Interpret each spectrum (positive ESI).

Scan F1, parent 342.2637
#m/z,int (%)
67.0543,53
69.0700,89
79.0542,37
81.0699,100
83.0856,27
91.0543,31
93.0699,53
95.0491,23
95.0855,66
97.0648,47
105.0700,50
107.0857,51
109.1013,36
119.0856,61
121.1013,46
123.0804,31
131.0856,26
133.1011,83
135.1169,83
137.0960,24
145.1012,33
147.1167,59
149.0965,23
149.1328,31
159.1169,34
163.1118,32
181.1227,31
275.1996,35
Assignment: Ion formula C19H36NO4+; adduct and structure open. Confidence 1.00. It comes off at 643 s.
Fragment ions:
181.1227 C11H17O2+ (loss of C8H19NO2)
163.1118 C11H15O+ (loss of C8H21NO3)
159.1169 C12H15+ (loss of C7H21NO4)
149.1328 C11H17+ (loss of C8H19NO4)
149.0965 C10H13O+ (loss of C9H23NO3)
147.1167 C11H15+ (loss of C8H21NO4)
145.1012 C11H13+ (loss of C8H23NO4)
137.0960 C9H13O+
135.1169 C10H15+
133.1011 C10H13+
131.0856 C10H11+
123.0804 C8H11O+
121.1013 C9H13+
119.0856 C9H11+
109.1013 C8H13+
107.0857 C8H11+
105.0700 C8H9+
97.0648 C6H9O+
95.0855 C7H11+
95.0491 C6H7O+
93.0699 C7H9+
91.0543 C7H7+
83.0856 C6H11+
81.0699 C6H9+
79.0542 C6H7+
69.0700 C5H9+
67.0543 C5H7+

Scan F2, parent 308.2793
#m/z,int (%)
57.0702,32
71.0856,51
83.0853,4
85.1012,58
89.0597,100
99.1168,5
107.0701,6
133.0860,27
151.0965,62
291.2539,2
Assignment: C16H38NO4+; most likely C16H34O4 as [M+NH4]+. No structure assigned. Class: Organooxygen compounds. Confidence 0.97. It comes off at 644 s.
Fragment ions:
151.0965 C6H15O4+ (loss of C10H23N)
107.0701 C4H11O3+
99.1168 C7H15+
85.1012 C6H13+
71.0856 C5H11+
57.0702 C4H9+
Structure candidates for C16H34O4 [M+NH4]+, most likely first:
49% 2-[2-(2-decoxyethoxy)ethoxy]ethanol, CCCCCCCCCCOCCOCCOCCO
14% 2-[2-[2-(8-methylnonoxy)ethoxy]ethoxy]ethanol, CC(C)CCCCCCCOCCOCCOCCO
6% 2-[2-[2-(3-methylnonoxy)ethoxy]ethoxy]ethanol, CCCCCCC(C)CCOCCOCCOCCO
4% 2-[2-[2-(7-methylnonoxy)ethoxy]ethoxy]ethanol, CCC(C)CCCCCCOCCOCCOCCO
27% other

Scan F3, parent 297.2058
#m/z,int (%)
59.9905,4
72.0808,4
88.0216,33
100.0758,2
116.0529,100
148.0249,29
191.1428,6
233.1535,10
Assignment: Not annotated. It comes off at 644 s.

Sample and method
Source: Arabidopsis thaliana
Mass spectrometer: Q Exactive
Sample: genotype: tt4-2 mutant expressing kava CHS
Study: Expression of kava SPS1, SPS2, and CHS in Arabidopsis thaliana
